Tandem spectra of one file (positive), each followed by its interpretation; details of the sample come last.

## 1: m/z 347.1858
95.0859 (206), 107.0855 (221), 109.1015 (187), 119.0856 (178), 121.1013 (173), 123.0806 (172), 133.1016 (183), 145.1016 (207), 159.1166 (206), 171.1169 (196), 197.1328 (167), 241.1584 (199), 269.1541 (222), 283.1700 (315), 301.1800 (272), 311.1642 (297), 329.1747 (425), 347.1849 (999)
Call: Composition C20H27O5+; not identified further. Retention time: 9.3 min.
Annotated peaks: 95.0859 = C7H11+; 107.0855 = C8H11+; 109.1015 = C8H13+; 119.0856 = C9H11+; 121.1013 = C9H13+; 123.0806 = C8H11O+; 133.1016 = C10H13+; 145.1016 = C11H13+; 159.1166 = C12H15+; 171.1169 = C13H15+; 197.1328 = C15H17+; 241.1584 = C17H21O+; 269.1541 = C18H21O2+; 283.1700 = C19H23O2+; 301.1800 = C19H25O3+; 311.1642 = C20H23O3+; 329.1747 = C20H25O4+; 347.1849 = precursor

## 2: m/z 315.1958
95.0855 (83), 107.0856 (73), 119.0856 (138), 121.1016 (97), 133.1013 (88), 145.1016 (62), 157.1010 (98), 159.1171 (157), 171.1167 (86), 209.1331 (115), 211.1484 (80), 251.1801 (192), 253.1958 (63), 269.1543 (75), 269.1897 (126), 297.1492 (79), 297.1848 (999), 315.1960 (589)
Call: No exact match. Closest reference: 3,8,12,16-tetramethyl-7,18-dioxatricyclo[13.3.0.06,8]octadeca-2,11,15-trien-17-one, CC1=CCCC2(C)OC2CCC(C)=CC2OC(=O)C(C)=C2CC1 ([M+H]+ 317.2111), shifted by -2.0157 (-H2). That gives C20H26O3 ([M+H]+). The link is tentative. Retention time: 9.2 min.
Annotated peaks: 95.0855 = C7H11+; 107.0856 = C8H11+; 119.0856 = C9H11+; 121.1016 = C9H13+; 133.1013 = C10H13+; 145.1016 = C11H13+; 157.1010 = C12H13+; 159.1171 = C12H15+; 171.1167 = C13H15+; 209.1331 = C16H17+; 211.1484 = C16H19+; 251.1801 = C19H23+; 253.1958 = C19H25+; 269.1897 = C19H25O+; 297.1848 = C20H25O2+; 315.1960 = precursor

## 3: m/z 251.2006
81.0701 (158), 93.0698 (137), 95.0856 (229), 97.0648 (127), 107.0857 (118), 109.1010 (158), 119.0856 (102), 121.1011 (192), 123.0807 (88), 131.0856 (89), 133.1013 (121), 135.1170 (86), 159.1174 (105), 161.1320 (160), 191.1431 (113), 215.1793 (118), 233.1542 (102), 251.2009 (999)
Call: Composition C16H27O2+; not identified further. Retention time: 9.9 min.
Annotated peaks: 81.0701 = C6H9+; 93.0698 = C7H9+; 95.0856 = C7H11+; 97.0648 = C6H9O+; 107.0857 = C8H11+; 109.1010 = C8H13+; 119.0856 = C9H11+; 121.1011 = C9H13+; 123.0807 = C8H11O+; 131.0856 = C10H11+; 133.1013 = C10H13+; 135.1170 = C10H15+; 161.1320 = C12H17+; 191.1431 = C13H19O+; 215.1793 = C16H23+; 251.2009 = precursor

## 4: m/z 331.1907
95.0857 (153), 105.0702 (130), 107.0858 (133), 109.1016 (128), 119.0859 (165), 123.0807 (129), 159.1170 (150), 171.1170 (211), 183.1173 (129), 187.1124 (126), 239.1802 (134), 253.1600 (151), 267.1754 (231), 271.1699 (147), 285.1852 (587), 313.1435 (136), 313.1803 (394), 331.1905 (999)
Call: Composition C20H27O4+; not identified further. Retention time: 9.2 min.
Annotated peaks: 95.0857 = C7H11+; 105.0702 = C8H9+; 107.0858 = C8H11+; 109.1016 = C8H13+; 119.0859 = C9H11+; 123.0807 = C8H11O+; 159.1170 = C12H15+; 171.1170 = C13H15+; 183.1173 = C14H15+; 187.1124 = C13H15O+; 239.1802 = C18H23+; 267.1754 = C19H23O+; 271.1699 = C18H23O2+; 285.1852 = C19H25O2+; 313.1803 = C20H25O3+; 331.1905 = precursor

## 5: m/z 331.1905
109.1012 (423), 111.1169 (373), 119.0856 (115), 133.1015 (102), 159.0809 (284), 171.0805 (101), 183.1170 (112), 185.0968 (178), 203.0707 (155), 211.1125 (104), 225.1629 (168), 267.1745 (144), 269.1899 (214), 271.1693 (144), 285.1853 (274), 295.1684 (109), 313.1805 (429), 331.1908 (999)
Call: Composition C20H27O4+; not identified further. Retention time: 9.0 min.
Annotated peaks: 109.1012 = C8H13+; 111.1169 = C8H15+; 119.0856 = C9H11+; 133.1015 = C10H13+; 159.0809 = C11H11O+; 171.0805 = C12H11O+; 183.1170 = C14H15+; 185.0968 = C13H13O+; 203.0707 = C12H11O3+; 211.1125 = C15H15O+; 267.1745 = C19H23O+; 269.1899 = C19H25O+; 271.1693 = C18H23O2+; 285.1853 = C19H25O2+; 313.1805 = C20H25O3+; 331.1908 = precursor

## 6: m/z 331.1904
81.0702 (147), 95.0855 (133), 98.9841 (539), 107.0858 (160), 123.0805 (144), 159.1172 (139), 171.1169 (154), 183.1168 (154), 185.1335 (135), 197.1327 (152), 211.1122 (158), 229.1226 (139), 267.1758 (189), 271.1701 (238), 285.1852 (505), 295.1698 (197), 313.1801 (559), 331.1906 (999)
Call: Composition C20H27O4+; not identified further. Retention time: 9.4 min.
Annotated peaks: 81.0702 = C6H9+; 95.0855 = C7H11+; 107.0858 = C8H11+; 123.0805 = C8H11O+; 159.1172 = C12H15+; 171.1169 = C13H15+; 183.1168 = C14H15+; 185.1335 = C14H17+; 197.1327 = C15H17+; 211.1122 = C15H15O+; 229.1226 = C15H17O2+; 271.1701 = C18H23O2+; 285.1852 = C19H25O2+; 295.1698 = C20H23O2+; 313.1801 = C20H25O3+; 331.1906 = precursor

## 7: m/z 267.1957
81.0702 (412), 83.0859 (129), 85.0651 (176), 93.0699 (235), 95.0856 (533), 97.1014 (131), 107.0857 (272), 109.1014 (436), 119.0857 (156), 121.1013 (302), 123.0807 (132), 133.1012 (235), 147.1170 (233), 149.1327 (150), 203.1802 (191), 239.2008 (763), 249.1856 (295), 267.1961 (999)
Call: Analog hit: b-Caryophyllene oxide | C=C1CCC2OC2(C)CCC2C1CC2(C)C | [M+H]+ | delta +46.0055 | +CH2O2. So [M+H]+ of C16H26O3. The link is tentative. Retention time: 9.3 min.
Annotated peaks: 81.0702 = C6H9+; 83.0859 = C6H11+; 85.0651 = C5H9O+; 93.0699 = C7H9+; 95.0856 = C7H11+; 97.1014 = C7H13+; 107.0857 = C8H11+; 109.1014 = C8H13+; 119.0857 = C9H11+; 121.1013 = C9H13+; 123.0807 = C8H11O+; 133.1012 = C10H13+; 147.1170 = C11H15+; 149.1327 = C11H17+; 203.1802 = C15H23+; 249.1856 = C16H25O2+; 267.1961 = precursor

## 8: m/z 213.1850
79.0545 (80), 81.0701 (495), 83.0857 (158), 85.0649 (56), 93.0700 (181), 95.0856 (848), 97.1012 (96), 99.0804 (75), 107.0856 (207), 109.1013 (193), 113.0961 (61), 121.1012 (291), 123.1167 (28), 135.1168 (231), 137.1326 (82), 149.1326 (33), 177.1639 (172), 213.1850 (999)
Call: Composition C13H25O2+; not identified further. Retention time: 9.5 min.
Annotated peaks: 79.0545 = C6H7+; 81.0701 = C6H9+; 83.0857 = C6H11+; 85.0649 = C5H9O+; 93.0700 = C7H9+; 95.0856 = C7H11+; 97.1012 = C7H13+; 99.0804 = C6H11O+; 107.0856 = C8H11+; 109.1013 = C8H13+; 113.0961 = C7H13O+; 135.1168 = C10H15+; 137.1326 = C10H17+; 177.1639 = C13H21+; 213.1850 = precursor

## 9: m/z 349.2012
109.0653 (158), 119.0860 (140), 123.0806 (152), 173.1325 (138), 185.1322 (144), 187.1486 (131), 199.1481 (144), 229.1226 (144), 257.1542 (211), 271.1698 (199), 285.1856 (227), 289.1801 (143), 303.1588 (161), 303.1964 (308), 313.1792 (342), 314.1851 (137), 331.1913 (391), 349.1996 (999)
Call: Composition C20H29O5+; not identified further. Retention time: 9.4 min.
Annotated peaks: 109.0653 = C7H9O+; 119.0860 = C9H11+; 123.0806 = C8H11O+; 173.1325 = C13H17+; 185.1322 = C14H17+; 187.1486 = C14H19+; 199.1481 = C15H19+; 229.1226 = C15H17O2+; 257.1542 = C17H21O2+; 271.1698 = C18H23O2+; 285.1856 = C19H25O2+; 289.1801 = C18H25O3+; 303.1588 = C18H23O4+; 303.1964 = C19H27O3+; 313.1792 = C20H25O3+; 331.1913 = C20H27O4+; 349.1996 = precursor

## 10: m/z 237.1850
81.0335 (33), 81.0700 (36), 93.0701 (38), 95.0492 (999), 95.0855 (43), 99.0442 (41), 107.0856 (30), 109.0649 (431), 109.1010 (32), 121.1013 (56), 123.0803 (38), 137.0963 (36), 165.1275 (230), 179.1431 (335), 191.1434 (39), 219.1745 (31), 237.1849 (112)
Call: Composition C15H25O2+; not identified further. Retention time: 9.9 min.
Annotated peaks: 95.0492 = C6H7O+; 95.0855 = C7H11+; 99.0442 = C5H7O2+; 109.0649 = C7H9O+; 121.1013 = C9H13+; 165.1275 = C11H17O+; 179.1431 = C12H19O+; 237.1849 = precursor

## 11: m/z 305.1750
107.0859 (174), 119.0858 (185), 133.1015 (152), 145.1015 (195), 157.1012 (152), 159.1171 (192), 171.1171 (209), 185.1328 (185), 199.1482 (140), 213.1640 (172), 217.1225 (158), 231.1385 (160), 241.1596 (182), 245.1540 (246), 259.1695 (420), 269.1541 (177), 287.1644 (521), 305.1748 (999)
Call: Composition C18H25O4+; not identified further. Retention time: 8.8 min.
Annotated peaks: 107.0859 = C8H11+; 119.0858 = C9H11+; 133.1015 = C10H13+; 145.1015 = C11H13+; 157.1012 = C12H13+; 159.1171 = C12H15+; 171.1171 = C13H15+; 185.1328 = C14H17+; 199.1482 = C15H19+; 213.1640 = C16H21+; 217.1225 = C14H17O2+; 231.1385 = C15H19O2+; 241.1596 = C17H21O+; 245.1540 = C16H21O2+; 259.1695 = C17H23O2+; 269.1541 = C18H21O2+; 287.1644 = C18H23O3+; 305.1748 = precursor

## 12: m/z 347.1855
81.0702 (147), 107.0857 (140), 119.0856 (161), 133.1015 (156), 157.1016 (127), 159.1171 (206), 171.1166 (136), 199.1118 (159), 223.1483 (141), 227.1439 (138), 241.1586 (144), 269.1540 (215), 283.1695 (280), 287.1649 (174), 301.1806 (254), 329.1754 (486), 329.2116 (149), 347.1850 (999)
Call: Composition C20H27O5+; not identified further. Retention time: 9.0 min.
Annotated peaks: 81.0702 = C6H9+; 107.0857 = C8H11+; 119.0856 = C9H11+; 133.1015 = C10H13+; 157.1016 = C12H13+; 159.1171 = C12H15+; 171.1166 = C13H15+; 199.1118 = C14H15O+; 223.1483 = C17H19+; 227.1439 = C16H19O+; 241.1586 = C17H21O+; 269.1540 = C18H21O2+; 283.1695 = C19H23O2+; 287.1649 = C18H23O3+; 301.1806 = C19H25O3+; 329.1754 = C20H25O4+; 347.1850 = precursor

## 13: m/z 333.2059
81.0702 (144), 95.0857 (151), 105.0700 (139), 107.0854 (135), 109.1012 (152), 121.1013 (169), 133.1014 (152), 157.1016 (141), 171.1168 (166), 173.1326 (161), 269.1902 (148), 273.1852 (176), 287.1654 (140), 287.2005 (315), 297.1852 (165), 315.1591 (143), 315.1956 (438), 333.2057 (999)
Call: Composition C20H29O4+; not identified further. Retention time: 9.6 min.
Annotated peaks: 81.0702 = C6H9+; 95.0857 = C7H11+; 105.0700 = C8H9+; 107.0854 = C8H11+; 109.1012 = C8H13+; 121.1013 = C9H13+; 133.1014 = C10H13+; 157.1016 = C12H13+; 171.1168 = C13H15+; 173.1326 = C13H17+; 269.1902 = C19H25O+; 273.1852 = C18H25O2+; 287.2005 = C19H27O2+; 297.1852 = C20H25O2+; 315.1956 = C20H27O3+; 333.2057 = precursor

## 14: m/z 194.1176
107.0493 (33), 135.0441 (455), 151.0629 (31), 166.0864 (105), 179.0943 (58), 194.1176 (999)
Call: Composition C11H16NO2+; not identified further. Retention time: 9.5 min.
Chance of each structure for C11H16NO2 [M]+: (4-carboxyphenyl)methyl-trimethylazanium, C[N+](C)(C)Cc1ccc(C(=O)O)cc1 (0.30); none of these (0.70)
Annotated peaks: 107.0493 = C7H7O+; 135.0441 = C8H7O2+; 166.0864 = C9H12NO2+; 179.0943 = C10H13NO2+•; 194.1176 = precursor

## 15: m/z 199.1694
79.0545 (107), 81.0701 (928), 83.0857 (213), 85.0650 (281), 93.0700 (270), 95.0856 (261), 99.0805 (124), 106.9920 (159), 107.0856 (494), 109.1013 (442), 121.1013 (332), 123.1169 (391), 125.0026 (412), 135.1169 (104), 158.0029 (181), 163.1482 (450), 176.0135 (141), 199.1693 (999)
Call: Composition C12H23O2+; not identified further. Retention time: 8.9 min.
Annotated peaks: 79.0545 = C6H7+; 81.0701 = C6H9+; 83.0857 = C6H11+; 85.0650 = C5H9O+; 93.0700 = C7H9+; 95.0856 = C7H11+; 99.0805 = C6H11O+; 107.0856 = C8H11+; 109.1013 = C8H13+; 121.1013 = C9H13+; 123.1169 = C9H15+; 135.1169 = C10H15+; 163.1482 = C12H19+; 199.1693 = precursor

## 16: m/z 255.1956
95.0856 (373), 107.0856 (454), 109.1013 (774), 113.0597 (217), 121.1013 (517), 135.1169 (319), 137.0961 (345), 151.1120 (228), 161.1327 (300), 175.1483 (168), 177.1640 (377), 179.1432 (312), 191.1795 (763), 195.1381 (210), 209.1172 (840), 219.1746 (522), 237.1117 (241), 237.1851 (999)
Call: Composition C15H27O3+; not identified further. Retention time: 9.3 min.
Annotated peaks: 95.0856 = C7H11+; 107.0856 = C8H11+; 109.1013 = C8H13+; 113.0597 = C6H9O2+; 121.1013 = C9H13+; 135.1169 = C10H15+; 137.0961 = C9H13O+; 151.1120 = C10H15O+; 161.1327 = C12H17+; 175.1483 = C13H19+; 177.1640 = C13H21+; 179.1432 = C12H19O+; 191.1795 = C14H23+; 195.1381 = C12H19O2+; 219.1746 = C15H23O+; 237.1851 = C15H25O2+

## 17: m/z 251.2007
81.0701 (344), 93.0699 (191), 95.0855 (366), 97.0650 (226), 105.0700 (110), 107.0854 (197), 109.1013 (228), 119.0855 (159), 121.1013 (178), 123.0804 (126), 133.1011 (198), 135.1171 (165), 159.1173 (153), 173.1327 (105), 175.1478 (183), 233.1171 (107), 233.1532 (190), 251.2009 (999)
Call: Composition C16H27O2+; not identified further. Retention time: 9.5 min.
Annotated peaks: 81.0701 = C6H9+; 93.0699 = C7H9+; 95.0855 = C7H11+; 97.0650 = C6H9O+; 105.0700 = C8H9+; 107.0854 = C8H11+; 109.1013 = C8H13+; 119.0855 = C9H11+; 121.1013 = C9H13+; 123.0804 = C8H11O+; 133.1011 = C10H13+; 135.1171 = C10H15+; 173.1327 = C13H17+; 175.1478 = C13H19+; 251.2009 = precursor

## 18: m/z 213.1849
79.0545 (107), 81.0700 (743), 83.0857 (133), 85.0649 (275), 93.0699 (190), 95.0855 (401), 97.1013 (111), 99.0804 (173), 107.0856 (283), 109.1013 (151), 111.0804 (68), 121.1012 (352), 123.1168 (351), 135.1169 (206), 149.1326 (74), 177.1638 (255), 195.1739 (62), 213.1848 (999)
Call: Ion C13H25O2+, likely [M+H]+ of C13H24O2; structure open. Retention time: 9.7 min.
Annotated peaks: 79.0545 = C6H7+; 81.0700 = C6H9+; 83.0857 = C6H11+; 85.0649 = C5H9O+; 93.0699 = C7H9+; 95.0855 = C7H11+; 97.1013 = C7H13+; 99.0804 = C6H11O+; 107.0856 = C8H11+; 109.1013 = C8H13+; 111.0804 = C7H11O+; 123.1168 = C9H15+; 135.1169 = C10H15+; 149.1326 = C11H17+; 177.1638 = C13H21+; 195.1739 = C13H23O+; 213.1848 = precursor

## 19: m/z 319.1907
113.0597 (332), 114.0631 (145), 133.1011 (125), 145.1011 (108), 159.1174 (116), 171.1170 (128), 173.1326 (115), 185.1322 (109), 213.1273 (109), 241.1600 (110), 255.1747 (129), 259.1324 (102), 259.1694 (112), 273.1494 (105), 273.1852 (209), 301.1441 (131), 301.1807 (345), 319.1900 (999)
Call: Composition C19H27O4+; not identified further. Retention time: 9.3 min.
Annotated peaks: 113.0597 = C6H9O2+; 133.1011 = C10H13+; 145.1011 = C11H13+; 159.1174 = C12H15+; 171.1170 = C13H15+; 173.1326 = C13H17+; 185.1322 = C14H17+; 213.1273 = C15H17O+; 255.1747 = C18H23O+; 259.1324 = C16H19O3+; 259.1694 = C17H23O2+; 273.1494 = C17H21O3+; 273.1852 = C18H25O2+; 301.1807 = C19H25O3+; 319.1900 = precursor

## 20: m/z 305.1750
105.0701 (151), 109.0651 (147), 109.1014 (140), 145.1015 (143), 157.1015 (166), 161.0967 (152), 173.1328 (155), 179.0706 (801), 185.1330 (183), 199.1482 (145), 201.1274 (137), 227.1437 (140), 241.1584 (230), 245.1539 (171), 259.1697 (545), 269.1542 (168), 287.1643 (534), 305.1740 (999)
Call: Composition C18H25O4+; not identified further. Retention time: 9.1 min.
Annotated peaks: 105.0701 = C8H9+; 109.0651 = C7H9O+; 109.1014 = C8H13+; 145.1015 = C11H13+; 157.1015 = C12H13+; 161.0967 = C11H13O+; 173.1328 = C13H17+; 179.0706 = C10H11O3+; 185.1330 = C14H17+; 199.1482 = C15H19+; 201.1274 = C14H17O+; 227.1437 = C16H19O+; 241.1584 = C17H21O+; 245.1539 = C16H21O2+; 259.1697 = C17H23O2+; 269.1542 = C18H21O2+; 287.1643 = C18H23O3+; 305.1740 = precursor

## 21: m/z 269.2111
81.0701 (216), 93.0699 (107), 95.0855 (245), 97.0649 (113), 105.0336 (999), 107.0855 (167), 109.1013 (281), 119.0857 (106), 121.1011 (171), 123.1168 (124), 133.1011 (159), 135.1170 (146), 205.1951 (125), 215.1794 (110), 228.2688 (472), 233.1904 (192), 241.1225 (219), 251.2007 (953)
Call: Composition C16H29O3+; not identified further. Retention time: 9.9 min.
Annotated peaks: 81.0701 = C6H9+; 93.0699 = C7H9+; 95.0855 = C7H11+; 97.0649 = C6H9O+; 105.0336 = C7H5O+; 107.0855 = C8H11+; 109.1013 = C8H13+; 119.0857 = C9H11+; 121.1011 = C9H13+; 123.1168 = C9H15+; 133.1011 = C10H13+; 135.1170 = C10H15+; 205.1951 = C15H25+; 215.1794 = C16H23+; 233.1904 = C16H25O+; 251.2007 = C16H27O2+

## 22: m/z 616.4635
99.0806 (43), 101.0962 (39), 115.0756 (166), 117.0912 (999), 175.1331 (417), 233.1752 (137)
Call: [M+NH4]+ of C30H62O11: PPG (10), CC(O)COC(C)COC(C)COC(C)COC(C)COC(C)COC(C)COC(C)COC(C)COC(C)CO, or an isomer much like it. Retention time: 9.1 min.
Chance of each structure for C30H62O11 [M+NH4]+: PPG (10), CC(O)COC(C)COC(C)COC(C)COC(C)COC(C)COC(C)COC(C)COC(C)COC(C)CO (0.48); CC(O)COC(C)COC(C)COC(C)COC(C)COCC(C)OCC(C)OCC(C)OCC(C)OCC(C)O (0.10); none of these (0.42)
Annotated peaks: 99.0806 = C6H11O+; 115.0756 = C6H11O2+; 117.0912 = C6H13O2+; 175.1331 = C9H19O3+; 233.1752 = C12H25O4+

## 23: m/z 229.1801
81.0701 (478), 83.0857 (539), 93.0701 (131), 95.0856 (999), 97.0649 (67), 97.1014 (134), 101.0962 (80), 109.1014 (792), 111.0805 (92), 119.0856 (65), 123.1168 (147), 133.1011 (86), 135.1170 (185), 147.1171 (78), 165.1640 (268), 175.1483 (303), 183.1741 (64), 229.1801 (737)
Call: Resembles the [M+H-H2O]+ spectrum of Brassylic acid (O=C(O)CCCCCCCCCCCC(=O)O, m/z 227.1642); the precursor differs by +H2. That gives C13H25O3+. Reads as two more hydrogens (a reduced form). The scaffold is a hypothesis. Retention time: 9.1 min.
Annotated peaks: 81.0701 = C6H9+; 83.0857 = C6H11+; 93.0701 = C7H9+; 95.0856 = C7H11+; 97.0649 = C6H9O+; 97.1014 = C7H13+; 101.0962 = C6H13O+; 109.1014 = C8H13+; 111.0805 = C7H11O+; 119.0856 = C9H11+; 123.1168 = C9H15+; 133.1011 = C10H13+; 135.1170 = C10H15+; 147.1171 = C11H15+; 165.1640 = C12H21+; 175.1483 = C13H19+; 183.1741 = C12H23O+; 229.1801 = precursor

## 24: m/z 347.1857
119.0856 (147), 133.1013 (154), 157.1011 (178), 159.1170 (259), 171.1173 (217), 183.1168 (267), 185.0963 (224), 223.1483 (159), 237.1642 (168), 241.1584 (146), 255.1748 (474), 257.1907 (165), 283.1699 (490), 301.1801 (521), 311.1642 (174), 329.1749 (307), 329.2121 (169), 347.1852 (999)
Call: Composition C20H27O5+; not identified further. Retention time: 9.2 min.
Annotated peaks: 119.0856 = C9H11+; 133.1013 = C10H13+; 157.1011 = C12H13+; 159.1170 = C12H15+; 171.1173 = C13H15+; 183.1168 = C14H15+; 185.0963 = C13H13O+; 223.1483 = C17H19+; 237.1642 = C18H21+; 241.1584 = C17H21O+; 255.1748 = C18H23O+; 257.1907 = C18H25O+; 283.1699 = C19H23O2+; 301.1801 = C19H25O3+; 311.1642 = C20H23O3+; 329.1749 = C20H25O4+; 347.1852 = precursor

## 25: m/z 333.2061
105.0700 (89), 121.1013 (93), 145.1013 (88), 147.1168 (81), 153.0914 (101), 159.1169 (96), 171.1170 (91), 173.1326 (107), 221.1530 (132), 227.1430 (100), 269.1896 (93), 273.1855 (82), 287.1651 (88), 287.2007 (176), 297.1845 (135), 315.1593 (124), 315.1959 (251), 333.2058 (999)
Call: Composition C20H29O4+; not identified further. Retention time: 9.4 min.
Annotated peaks: 105.0700 = C8H9+; 121.1013 = C9H13+; 145.1013 = C11H13+; 147.1168 = C11H15+; 153.0914 = C9H13O2+; 159.1169 = C12H15+; 171.1170 = C13H15+; 173.1326 = C13H17+; 221.1530 = C14H21O2+; 227.1430 = C16H19O+; 269.1896 = C19H25O+; 273.1855 = C18H25O2+; 287.1651 = C18H23O3+; 287.2007 = C19H27O2+; 297.1845 = C20H25O2+; 315.1959 = C20H27O3+; 333.2058 = precursor

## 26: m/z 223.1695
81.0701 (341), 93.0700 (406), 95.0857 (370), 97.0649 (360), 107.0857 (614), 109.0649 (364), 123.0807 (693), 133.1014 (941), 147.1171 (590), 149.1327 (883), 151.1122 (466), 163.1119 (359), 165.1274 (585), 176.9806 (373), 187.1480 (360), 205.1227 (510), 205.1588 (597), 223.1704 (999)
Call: Composition C14H23O2+; not identified further. Retention time: 8.8 min.
Annotated peaks: 81.0701 = C6H9+; 93.0700 = C7H9+; 95.0857 = C7H11+; 97.0649 = C6H9O+; 107.0857 = C8H11+; 109.0649 = C7H9O+; 123.0807 = C8H11O+; 133.1014 = C10H13+; 147.1171 = C11H15+; 149.1327 = C11H17+; 151.1122 = C10H15O+; 163.1119 = C11H15O+; 165.1274 = C11H17O+; 187.1480 = C14H19+; 205.1588 = C14H21O+; 223.1704 = precursor

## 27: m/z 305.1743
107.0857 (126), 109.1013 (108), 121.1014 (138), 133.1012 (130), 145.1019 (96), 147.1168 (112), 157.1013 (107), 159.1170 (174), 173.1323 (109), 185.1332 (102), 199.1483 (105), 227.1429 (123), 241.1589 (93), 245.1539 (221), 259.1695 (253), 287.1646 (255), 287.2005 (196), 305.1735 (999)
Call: Composition C18H25O4+; not identified further. Retention time: 9.5 min.
Annotated peaks: 107.0857 = C8H11+; 109.1013 = C8H13+; 121.1014 = C9H13+; 133.1012 = C10H13+; 145.1019 = C11H13+; 147.1168 = C11H15+; 157.1013 = C12H13+; 159.1170 = C12H15+; 173.1323 = C13H17+; 185.1332 = C14H17+; 199.1483 = C15H19+; 227.1429 = C16H19O+; 241.1589 = C17H21O+; 245.1539 = C16H21O2+; 259.1695 = C17H23O2+; 287.1646 = C18H23O3+; 305.1735 = precursor

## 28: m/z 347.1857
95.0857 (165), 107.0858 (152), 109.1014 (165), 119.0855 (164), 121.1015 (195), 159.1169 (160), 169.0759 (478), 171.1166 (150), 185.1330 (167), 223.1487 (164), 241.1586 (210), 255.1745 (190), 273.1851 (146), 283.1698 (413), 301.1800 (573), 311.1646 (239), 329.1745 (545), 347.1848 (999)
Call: Composition C20H27O5+; not identified further. Retention time: 8.9 min.
Annotated peaks: 95.0857 = C7H11+; 107.0858 = C8H11+; 109.1014 = C8H13+; 119.0855 = C9H11+; 121.1015 = C9H13+; 159.1169 = C12H15+; 171.1166 = C13H15+; 185.1330 = C14H17+; 223.1487 = C17H19+; 241.1586 = C17H21O+; 255.1745 = C18H23O+; 273.1851 = C18H25O2+; 283.1698 = C19H23O2+; 301.1800 = C19H25O3+; 311.1646 = C20H23O3+; 329.1745 = C20H25O4+; 347.1848 = precursor

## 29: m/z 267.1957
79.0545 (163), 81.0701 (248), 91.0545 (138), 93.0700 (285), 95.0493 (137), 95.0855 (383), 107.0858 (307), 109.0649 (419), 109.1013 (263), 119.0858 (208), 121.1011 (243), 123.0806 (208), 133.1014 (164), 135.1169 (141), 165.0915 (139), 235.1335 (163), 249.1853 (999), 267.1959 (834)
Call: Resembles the [M+H]+ spectrum of b-Caryophyllene oxide (C=C1CCC2OC2(C)CCC2C1CC2(C)C, m/z 221.1900); the precursor differs by +CH2O2. Formula C16H26O3, [M+H]+. The scaffold is a hypothesis. Retention time: 9.2 min.
Annotated peaks: 79.0545 = C6H7+; 81.0701 = C6H9+; 91.0545 = C7H7+; 93.0700 = C7H9+; 95.0855 = C7H11+; 107.0858 = C8H11+; 109.0649 = C7H9O+; 109.1013 = C8H13+; 119.0858 = C9H11+; 121.1011 = C9H13+; 123.0806 = C8H11O+; 133.1014 = C10H13+; 135.1169 = C10H15+; 165.0915 = C10H13O2+; 249.1853 = C16H25O2+; 267.1959 = precursor

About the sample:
Source given for the study: environmental samples
MS platform: Q Exactive
Method: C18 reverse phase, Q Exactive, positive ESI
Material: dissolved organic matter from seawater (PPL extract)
Extract: solid phase extraction (PPL), methanol
Dataset: Lab ETNP 2017 and 2018
Repository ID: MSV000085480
